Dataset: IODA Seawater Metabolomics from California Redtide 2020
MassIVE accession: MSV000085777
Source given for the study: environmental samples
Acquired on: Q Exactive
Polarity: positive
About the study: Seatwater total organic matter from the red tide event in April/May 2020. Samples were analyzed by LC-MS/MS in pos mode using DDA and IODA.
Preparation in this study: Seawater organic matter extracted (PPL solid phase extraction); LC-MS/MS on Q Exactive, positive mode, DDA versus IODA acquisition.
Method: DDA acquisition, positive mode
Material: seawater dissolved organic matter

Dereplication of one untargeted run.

Scan(title=1, selected_ion_mz=289.1796, retention_time_s=444, charge_state="1+", ions={81.0705: (272, "C6H9+"), 93.0704: (281, "C7H9+"), 95.0861: (325, "C7H11+"), 105.0703: (398, "C8H9+"), 107.0860: (298, "C8H11+"), 109.0652: (657, "C7H9O+"), 109.1016: (307, "C8H13+"), 119.0859: (590, "C9H11+"), 131.0858: 265, 133.0650: (540, "C9H9O+"), 145.1013: 261, 149.0962: (408, "C10H13O+"), 157.1015: (271, "C12H13+"), 169.1013: (272, "C13H13+"), 183.1169: (326, "C14H15+"), 253.1587: (268, "C18H21O+ loss of 2 H2O"), 271.1702: (999, "C18H23O2+ loss of H2O"), 289.1808: (883, "precursor")})
-> The ion is C18H25O3+.

Scan(title=2, selected_ion_mz=305.1746, retention_time_s=444, charge_state="1+", ions={81.0706: (183, "C6H9+"), 93.0704: (144, "C7H9+"), 105.0703: (149, "C8H9+"), 107.0860: (184, "C8H11+"), 109.0651: (210, "C7H9O+"), 119.0858: (157, "C9H11+"), 145.1014: 133, 151.0755: (135, "C9H11O2+"), 161.0962: (130, "C11H13O+"), 173.0963: (138, "C12H13O+"), 201.1275: (176, "C14H17O+"), 229.1224: (143, "C15H17O2+ loss of C3H8O2"), 245.1535: (325, "C16H21O2+ loss of C2H4O2"), 247.1329: (166, "C15H19O3+ loss of C3H6O"), 259.1697: (163, "C17H23O2+ loss of CH2O2"), 269.1540: (145, "C18H21O2+ loss of 2 H2O"), 287.1641: (553, "C18H23O3+ loss of H2O"), 305.1748: (999, "precursor")})
-> Level 3: related to the [M+H-2H2O]+ ion of Dihydroartemisinin, CC1CCC2C(C)C(O)OC3OC4(C)CCC1C32OO4, with +C3H4O (+56.0262 Da). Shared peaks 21, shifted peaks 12. That gives C18H25O4+. Treat the relationship as a lead only.

Scan(title=3, selected_ion_mz=394.2074, retention_time_s=444, charge_state="1+", ions={87.0447: (999, "C4H7O2+"), 93.0704: (61, "C7H9+"), 95.0860: (55, "C7H11+"), 101.0602: (609, "C5H9O2+"), 105.0551: (65, "C4H9O3+"), 105.0702: (54, "C8H9+"), 107.0860: (58, "C8H11+"), 119.0706: (641, "C5H11O3+"), 155.0703: (982, "C8H11O3+"), 173.0811: (415, "C8H13O4+"), 187.0966: (147, "C9H15O4+"), 191.0915: (122, "C8H15O5+"), 205.1071: (478, "C9H17O5+"), 259.1175: (267, "C12H19O6+"), 291.1439: (197, "C13H23O7+"), 359.1465: 57, 359.1848: 96, 377.2010: 64})
-> C17H32NO9+; most likely C17H28O9 as [M+NH4]+. No structure assigned. Likely class: Carboxylic acids and derivatives.

Scan(title=4, selected_ion_mz=331.1902, retention_time_s=448, charge_state="1+", ions={81.0705: (257, "C6H9+"), 91.0548: (195, "C7H7+"), 93.0704: (260, "C7H9+"), 95.0497: (207, "C6H7O+"), 95.0861: (270, "C7H11+"), 105.0704: (270, "C8H9+"), 107.0860: (286, "C8H11+"), 109.0653: (194, "C7H9O+"), 119.0858: (306, "C9H11+"), 121.0651: (199, "C8H9O+"), 121.1014: 220, 131.0856: 204, 133.1013: 242, 145.1013: 209, 149.0963: (206, "C10H13O+"), 161.0963: (204, "C11H13O+"), 313.1801: (418, "C20H25O3+ loss of H2O"), 331.1898: (999, "precursor")})
-> The ion is C20H27O4+.

Scan(title=5, selected_ion_mz=303.1589, retention_time_s=451, charge_state="1+", ions={81.0706: (198, "C6H9+"), 93.0705: (227, "C7H9+"), 95.0497: (190, "C6H7O+"), 95.0862: (168, "C7H11+"), 105.0704: (193, "C8H9+"), 107.0860: (245, "C8H11+"), 109.0652: (201, "C7H9O+"), 109.1017: (179, "C8H13+"), 119.0858: (235, "C9H11+"), 131.0858: 180, 145.1013: 208, 149.0964: (173, "C10H13O+"), 159.1169: (386, "C12H15+"), 243.1382: (308, "C16H19O2+ loss of C2H4O2"), 257.1546: (223, "C17H21O2+ loss of CH2O2"), 285.1494: (439, "C18H21O3+ loss of H2O"), 285.1852: 177, 303.1591: (999, "precursor")})
-> The ion is C18H23O4+.

Scan(title=6, selected_ion_mz=370.2588, retention_time_s=453, charge_state="1+", ions={79.0549: (467, "C6H7+"), 81.0706: (601, "C6H9+"), 91.0548: (827, "C7H7+"), 93.0705: (585, "C7H9+"), 95.0861: (473, "C7H11+"), 105.0703: (579, "C8H9+"), 117.0702: (999, "C9H9+"), 119.0859: (586, "C9H11+"), 129.0701: (677, "C10H9+"), 131.0858: 943, 133.1014: 568, 141.0701: (559, "C11H9+"), 143.0857: (738, "C11H11+"), 145.1014: 658, 157.1014: (725, "C12H13+"), 159.1170: (502, "C12H15+"), 183.1169: (653, "C14H15+"), 201.1274: (522, "C14H17O+")})
-> C20H36NO5+; most likely C20H32O5 as [M+NH4]+. No structure assigned.

Scan(title=7, selected_ion_mz=205.1223, retention_time_s=453, charge_state="1+", ions={85.0290: (124, "C4H5O2+"), 91.0548: (67, "C7H7+"), 93.0705: (81, "C7H9+"), 105.0704: (73, "C8H9+"), 107.0860: (60, "C8H11+ loss of C5H6O2"), 117.0702: (64, "C9H9+ loss of C4H8O2"), 119.0859: (126, "C9H11+ loss of C4H6O2"), 121.0651: (126, "C8H9O+ loss of C5H8O"), 121.1014: 85, 131.0857: 73, 145.1013: 218, 147.0806: (123, "C10H11O+ loss of C3H6O"), 159.0807: (42, "C11H11O+ loss of C2H6O"), 159.1170: (141, "C12H15+ loss of CH2O2"), 163.1119: (162, "C11H15O+ loss of C2H2O"), 177.1275: (90, "C12H17O+ loss of CO"), 187.1121: (106, "C13H15O+ loss of H2O"), 205.1225: (999, "precursor")})
-> The ion is C13H17O2+.

Scan(title=8, selected_ion_mz=263.1642, retention_time_s=454, charge_state="1+", ions={81.0705: (144, "C6H9+"), 93.0704: (122, "C7H9+"), 105.0704: (156, "C8H9+"), 107.0859: (140, "C8H11+"), 109.0653: (133, "C7H9O+"), 119.0858: (222, "C9H11+"), 133.1013: 200, 137.0962: (164, "C9H13O+"), 147.0806: (179, "C10H11O+"), 157.1013: (136, "C12H13+"), 161.0961: (187, "C11H13O+"), 189.0911: (125, "C12H13O2+ loss of C4H10O"), 203.1068: (154, "C13H15O2+ loss of C3H8O"), 203.1432: (146, "C14H19O+ loss of C2H4O2"), 217.1227: (149, "C14H17O2+ loss of C2H6O"), 245.1174: 186, 245.1545: (358, "C16H21O2+ loss of H2O"), 263.1642: (999, "precursor")})
-> The ion is C16H23O3+.
